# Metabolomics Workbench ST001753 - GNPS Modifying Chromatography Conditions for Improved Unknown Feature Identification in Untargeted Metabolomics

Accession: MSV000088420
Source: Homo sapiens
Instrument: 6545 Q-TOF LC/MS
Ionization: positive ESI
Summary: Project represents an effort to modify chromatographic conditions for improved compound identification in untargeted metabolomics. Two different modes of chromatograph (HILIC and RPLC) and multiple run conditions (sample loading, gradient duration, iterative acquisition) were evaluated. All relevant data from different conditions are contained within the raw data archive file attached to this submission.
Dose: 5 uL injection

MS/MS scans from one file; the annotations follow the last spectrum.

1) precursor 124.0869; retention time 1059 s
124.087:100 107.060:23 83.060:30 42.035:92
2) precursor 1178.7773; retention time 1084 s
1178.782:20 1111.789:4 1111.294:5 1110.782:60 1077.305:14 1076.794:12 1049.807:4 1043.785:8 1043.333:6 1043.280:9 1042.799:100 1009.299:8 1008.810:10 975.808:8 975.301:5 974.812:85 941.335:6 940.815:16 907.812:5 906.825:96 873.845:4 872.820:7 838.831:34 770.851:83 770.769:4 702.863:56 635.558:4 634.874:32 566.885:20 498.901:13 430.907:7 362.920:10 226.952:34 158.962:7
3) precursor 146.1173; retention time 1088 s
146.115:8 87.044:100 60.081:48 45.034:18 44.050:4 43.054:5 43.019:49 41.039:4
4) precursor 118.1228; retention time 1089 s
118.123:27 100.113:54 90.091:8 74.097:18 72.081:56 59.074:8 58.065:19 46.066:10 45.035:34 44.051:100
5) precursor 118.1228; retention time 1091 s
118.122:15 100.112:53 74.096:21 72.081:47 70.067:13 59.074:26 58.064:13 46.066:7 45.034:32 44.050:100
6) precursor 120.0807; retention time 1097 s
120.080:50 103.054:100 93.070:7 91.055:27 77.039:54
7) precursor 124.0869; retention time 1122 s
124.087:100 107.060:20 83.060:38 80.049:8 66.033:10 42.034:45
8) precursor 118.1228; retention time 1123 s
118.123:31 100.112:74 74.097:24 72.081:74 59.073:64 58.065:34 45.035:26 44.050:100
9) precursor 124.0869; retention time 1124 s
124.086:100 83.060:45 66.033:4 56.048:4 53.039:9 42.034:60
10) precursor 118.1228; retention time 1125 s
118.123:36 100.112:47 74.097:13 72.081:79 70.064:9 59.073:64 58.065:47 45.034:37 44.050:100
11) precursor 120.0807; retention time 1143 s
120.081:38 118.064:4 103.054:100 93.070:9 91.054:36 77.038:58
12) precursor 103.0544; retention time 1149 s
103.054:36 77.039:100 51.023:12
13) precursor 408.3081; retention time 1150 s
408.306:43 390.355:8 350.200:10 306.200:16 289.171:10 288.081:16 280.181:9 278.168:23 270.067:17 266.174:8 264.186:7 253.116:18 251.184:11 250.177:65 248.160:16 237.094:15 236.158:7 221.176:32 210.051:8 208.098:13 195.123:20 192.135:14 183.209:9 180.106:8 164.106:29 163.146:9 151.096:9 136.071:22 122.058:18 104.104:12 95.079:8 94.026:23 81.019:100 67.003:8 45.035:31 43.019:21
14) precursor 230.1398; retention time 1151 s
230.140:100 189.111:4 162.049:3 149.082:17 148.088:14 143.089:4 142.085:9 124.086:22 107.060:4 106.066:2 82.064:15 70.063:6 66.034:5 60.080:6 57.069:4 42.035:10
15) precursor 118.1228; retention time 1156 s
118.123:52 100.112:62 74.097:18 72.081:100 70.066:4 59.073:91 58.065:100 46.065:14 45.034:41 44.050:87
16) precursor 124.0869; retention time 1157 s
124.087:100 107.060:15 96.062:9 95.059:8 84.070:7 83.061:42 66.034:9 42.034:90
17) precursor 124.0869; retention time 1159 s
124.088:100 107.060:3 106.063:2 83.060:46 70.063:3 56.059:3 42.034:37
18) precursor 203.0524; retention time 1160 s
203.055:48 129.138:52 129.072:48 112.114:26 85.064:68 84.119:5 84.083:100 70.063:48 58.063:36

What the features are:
1 (124.0869): The ion is C6H10N3+.
Peaks: 42.035 = C2H4N+ loss of C4H6N2; 83.060 = C4H7N2+ loss of C2H3N; 107.060 = C6H7N2+ loss of NH3; 124.087 = precursor
2 (1178.7773): Unassigned.
3 (146.1173): Likely formula C7H16NO2 ([M]+, ion C7H16NO2+).
Candidates for C7H16NO2 [M]+, with the chance of each: Deoxycarnitine, C[N+](C)(C)CCCC(=O)O, p=50%; Acetylcholine, CC(=O)OCC[N+](C)(C)C, p=10%; none of these, p=40%
Peaks: 41.039 = C3H5+; 43.019 = C2H3O+; 43.054 = C3H7+; 44.050 = C2H6N+; 45.034 = C2H5O+; 60.081 = C3H10N+ loss of C4H6O2; 87.044 = C4H7O2+ loss of C3H9N
4 (118.1228): Neutral formula C6H15NO ([M+H]+); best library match N,N-Diethylethanolamine, SMILES CCN(CC)CCO.
Peaks: 58.065 = C3H8N+ loss of C3H8O; 72.081 = C4H10N+ loss of C2H6O; 74.097 = C4H12N+ loss of C2H4O; 100.113 = C6H14N+ loss of H2O; 118.123 = precursor
5 (118.1228): Neutral formula C6H15NO ([M+H]+); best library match N,N-Diethylethanolamine, SMILES CCN(CC)CCO.
Peaks: 44.050 = C2H6N+ loss of C4H10O; 45.034 = C2H5O+ loss of C4H11N; 46.066 = C2H8N+ loss of C4H8O; 58.064 = C3H8N+ loss of C3H8O; 72.081 = C4H10N+ loss of C2H6O; 74.096 = C4H12N+ loss of C2H4O; 100.112 = C6H14N+ loss of H2O; 118.122 = precursor
6 (120.0807): The ion is C8H10N+.
Peaks: 77.039 = C6H5+ loss of C2H5N; 91.055 = C7H7+ loss of CH3N; 93.070 = C7H9+ loss of HCN; 103.054 = C8H7+ loss of NH3; 120.080 = precursor
7 (124.0869): The ion is C6H10N3+.
Peaks: 42.034 = C2H4N+ loss of C4H6N2; 66.033 = C4H4N+ loss of C2H6N2; 80.049 = C5H6N+ loss of CH4N2; 83.060 = C4H7N2+ loss of C2H3N; 107.060 = C6H7N2+ loss of NH3; 124.087 = precursor
8 (118.1228): Level 2: N,N-Diethylethanolamine | C6H15NO | [M+H]+ | CCN(CC)CCO.
Peaks: 44.050 = C2H6N+ loss of C4H10O; 58.065 = C3H8N+ loss of C3H8O; 72.081 = C4H10N+ loss of C2H6O; 74.097 = C4H12N+ loss of C2H4O; 100.112 = C6H14N+ loss of H2O; 118.123 = precursor
9 (124.0869): The ion is C6H10N3+.
Peaks: 42.034 = C2H4N+ loss of C4H6N2; 53.039 = C4H5+ loss of C2H5N3; 56.048 = C3H6N+ loss of C3H4N2; 66.033 = C4H4N+ loss of C2H6N2; 83.060 = C4H7N2+ loss of C2H3N; 124.086 = precursor
10 (118.1228): Putatively N,N-Diethylethanolamine (C6H15NO, [M+H]+): CCN(CC)CCO.
Peaks: 44.050 = C2H6N+ loss of C4H10O; 45.034 = C2H5O+ loss of C4H11N; 58.065 = C3H8N+ loss of C3H8O; 70.064 = C4H8N+ loss of C2H8O; 72.081 = C4H10N+ loss of C2H6O; 74.097 = C4H12N+ loss of C2H4O; 100.112 = C6H14N+ loss of H2O; 118.123 = precursor
11 (120.0807): The ion is C8H10N+. Possibly formed in the source.
Peaks: 77.038 = C6H5+ loss of C2H5N; 91.054 = C7H7+ loss of CH3N; 93.070 = C7H9+ loss of HCN; 103.054 = C8H7+ loss of NH3; 120.081 = precursor
12 (103.0544): The ion is C8H7+.
Peaks: 51.023 = C4H3+ loss of C4H4; 77.039 = C6H5+ loss of C2H2; 103.054 = precursor
13 (408.3081): Unassigned.
14 (230.1398): The ion is C12H16N5+.
Peaks: 57.069 = C4H9+; 60.080 = C3H10N+; 66.034 = C4H4N+; 82.064 = C5H8N+; 107.060 = C6H7N2+; 124.086 = C6H10N3+; 148.088 = C8H10N3+ loss of C4H6N2; 149.082 = C7H9N4+ loss of C5H7N; 230.140 = precursor
15 (118.1228): Level 2: N,N-Diethylethanolamine | C6H15NO | [M+H]+ | CCN(CC)CCO.
Peaks: 44.050 = C2H6N+ loss of C4H10O; 45.034 = C2H5O+ loss of C4H11N; 46.065 = C2H8N+ loss of C4H8O; 58.065 = C3H8N+ loss of C3H8O; 72.081 = C4H10N+ loss of C2H6O; 74.097 = C4H12N+ loss of C2H4O; 100.112 = C6H14N+ loss of H2O; 118.123 = precursor
16 (124.0869): The ion is C6H10N3+.
Peaks: 42.034 = C2H4N+ loss of C4H6N2; 66.034 = C4H4N+ loss of C2H6N2; 83.061 = C4H7N2+ loss of C2H3N; 107.060 = C6H7N2+ loss of NH3; 124.087 = precursor
17 (124.0869): The ion is C6H10N3+.
Peaks: 42.034 = C2H4N+ loss of C4H6N2; 83.060 = C4H7N2+ loss of C2H3N; 107.060 = C6H7N2+ loss of NH3; 124.088 = precursor
18 (203.0524): Unassigned.
